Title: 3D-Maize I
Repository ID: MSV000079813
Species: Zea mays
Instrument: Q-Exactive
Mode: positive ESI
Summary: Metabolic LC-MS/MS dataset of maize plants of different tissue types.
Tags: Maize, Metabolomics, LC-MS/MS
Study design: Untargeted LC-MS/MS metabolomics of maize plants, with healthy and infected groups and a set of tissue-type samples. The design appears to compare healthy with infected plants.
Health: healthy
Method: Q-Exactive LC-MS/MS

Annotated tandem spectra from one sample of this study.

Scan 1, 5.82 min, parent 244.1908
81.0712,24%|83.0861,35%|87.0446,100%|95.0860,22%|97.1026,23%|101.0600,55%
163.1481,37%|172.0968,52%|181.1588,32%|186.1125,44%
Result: Likely formula C13H25NO3 ([M+H]+, ion C13H26NO3+). Confidence 0.85.
Peak assignments: m/z 186.1125 C9H16NO3+ loss of C4H10; m/z 181.1588 C12H21O+ loss of CH5NO2; m/z 172.0968 C8H14NO3+ loss of C5H12; m/z 163.1481 C12H19+ loss of CH7NO3; m/z 101.0600 C5H9O2+; m/z 95.0860 C7H11+; m/z 87.0446 C4H7O2+; m/z 83.0861 C6H11+

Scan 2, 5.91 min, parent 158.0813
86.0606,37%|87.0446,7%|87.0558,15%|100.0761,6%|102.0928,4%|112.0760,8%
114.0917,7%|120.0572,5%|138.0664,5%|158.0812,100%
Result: Ion formula C7H12NO3+; adduct and structure open. Confidence 1.00.
Peak assignments: m/z 158.0812 C7H12NO3+ precursor; m/z 114.0917 C6H12NO+ loss of CO2; m/z 112.0760 C6H10NO+ loss of CH2O2; m/z 100.0761 C5H10NO+ loss of C2H2O2; m/z 87.0446 C4H7O2+ loss of C3H5NO; m/z 86.0606 C4H8NO+ loss of C3H4O2

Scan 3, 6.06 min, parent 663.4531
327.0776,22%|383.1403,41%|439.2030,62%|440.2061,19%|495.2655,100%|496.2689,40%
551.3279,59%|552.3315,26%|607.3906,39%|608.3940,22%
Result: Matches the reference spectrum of Tris(2,4-di-tert-butylphenyl)phosphate. Formula C42H63O4P, ion [M+H]+, structure CC(C)(C)c1ccc(OP(=O)(Oc2ccc(C(C)(C)C)cc2C(C)(C)C)Oc2ccc(C(C)(C)C)cc2C(C)(C)C)c(C(C)(C)C)c1.
Peak assignments: m/z 607.3906 C38H56O4P+ loss of C4H8; m/z 551.3279 C34H48O4P+; m/z 495.2655 C30H40O4P+; m/z 439.2030 C26H32O4P+; m/z 383.1403 C22H24O4P+

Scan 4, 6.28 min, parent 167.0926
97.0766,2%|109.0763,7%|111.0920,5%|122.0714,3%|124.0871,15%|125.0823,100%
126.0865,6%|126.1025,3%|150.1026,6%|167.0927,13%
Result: Likely formula C7H10N4O ([M+H]+, ion C7H11N4O+). Confidence 0.95.
Peak assignments: m/z 167.0927 C7H11N4O+ precursor; m/z 125.0823 C5H9N4+ loss of C2H2O; m/z 124.0871 C6H10N3+ loss of HNCO; m/z 111.0920 C6H11N2+ loss of CN2O; m/z 109.0763 C6H9N2+ loss of CH2N2O
Chance of each structure for C7H10N4O [M+H]+: CC(=O)Nc1nc(C)nc(C)n1 (in silico) 0.06; CC(=O)Nc1nnc(C)c(C)n1 (in silico) 0.05; N-[6-(methylamino)pyrimidin-4-yl]acetamide, CNc1cc(NC(C)=O)ncn1 0.04; other 0.85

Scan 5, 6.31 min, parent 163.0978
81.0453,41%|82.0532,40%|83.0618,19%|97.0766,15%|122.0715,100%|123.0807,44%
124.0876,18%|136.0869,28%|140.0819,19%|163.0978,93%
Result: Ion formula C8H11N4+; adduct and structure open. Confidence 1.00.
Peak assignments: m/z 163.0978 C8H11N4+ precursor; m/z 136.0869 C7H10N3+ loss of HCN; m/z 124.0876 C6H10N3+ loss of C2HN; m/z 122.0715 C6H8N3+ loss of C2H3N; m/z 97.0766 C5H9N2+ loss of C3H2N2; m/z 81.0453 C4H5N2+ loss of C4H6N2

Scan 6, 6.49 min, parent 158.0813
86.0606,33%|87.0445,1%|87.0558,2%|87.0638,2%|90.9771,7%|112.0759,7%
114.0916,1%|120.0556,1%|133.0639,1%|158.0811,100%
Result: Ion formula C7H12NO3+; adduct and structure open. Confidence 1.00.
Peak assignments: m/z 158.0811 C7H12NO3+ precursor; m/z 112.0759 C6H10NO+ loss of CH2O2; m/z 86.0606 C4H8NO+ loss of C3H4O2

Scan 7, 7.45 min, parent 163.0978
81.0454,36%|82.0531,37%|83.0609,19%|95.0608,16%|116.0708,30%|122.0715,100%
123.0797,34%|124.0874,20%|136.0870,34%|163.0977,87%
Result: Ion formula C8H11N4+; adduct and structure open. Confidence 1.00.
Peak assignments: m/z 163.0977 C8H11N4+ precursor; m/z 136.0870 C7H10N3+ loss of HCN; m/z 124.0874 C6H10N3+ loss of C2HN; m/z 123.0797 C6H9N3+•; m/z 122.0715 C6H8N3+ loss of C2H3N; m/z 95.0608 C5H7N2+ loss of C3H4N2; m/z 83.0609 C4H7N2+ loss of C4H4N2; m/z 81.0454 C4H5N2+ loss of C4H6N2

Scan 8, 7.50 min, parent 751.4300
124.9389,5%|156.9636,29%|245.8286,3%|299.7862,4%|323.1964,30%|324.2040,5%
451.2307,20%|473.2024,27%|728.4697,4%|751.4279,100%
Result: Not annotated.

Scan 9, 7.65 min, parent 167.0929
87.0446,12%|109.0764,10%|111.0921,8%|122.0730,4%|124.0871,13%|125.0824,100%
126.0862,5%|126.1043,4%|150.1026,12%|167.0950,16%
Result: Likely formula C7H10N4O ([M+H]+, ion C7H11N4O+). Confidence 0.94.
Peak assignments: m/z 167.0950 C7H11N4O+ precursor; m/z 125.0824 C5H9N4+ loss of C2H2O; m/z 124.0871 C6H10N3+ loss of HNCO; m/z 111.0921 C6H11N2+ loss of CN2O; m/z 109.0764 C6H9N2+ loss of CH2N2O
Chance of each structure for C7H10N4O [M+H]+: CC(=O)Nc1nc(C)nc(C)n1 (in silico) 0.06; CC(=O)Nc1nnc(C)c(C)n1 (in silico) 0.05; N-[6-(methylamino)pyrimidin-4-yl]acetamide, CNc1cc(NC(C)=O)ncn1 0.04; other 0.85

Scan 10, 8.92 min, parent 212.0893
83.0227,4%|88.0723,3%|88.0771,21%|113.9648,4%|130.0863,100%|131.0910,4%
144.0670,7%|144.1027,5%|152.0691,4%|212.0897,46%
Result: Likely formula C8H15NO4 ([M+Na]+, ion C8H15NNaO4+). Confidence 0.93.
Peak assignments: m/z 212.0897 C8H15NNaO4+ precursor; m/z 144.1027 C7H14NO2+ loss of CHNaO2; m/z 144.0670 C6H10NO3+ loss of C2H5NaO; m/z 130.0863 C6H12NO2+ loss of C2H3NaO2
Chance of each structure for C8H15NO4 [M+Na]+: CC(=O)OCCN(CCO)C(C)=O (in silico) 0.20; 2-(2-acetyloxyethylamino)ethyl acetate, CC(=O)OCCNCCOC(C)=O 0.04; other 0.76
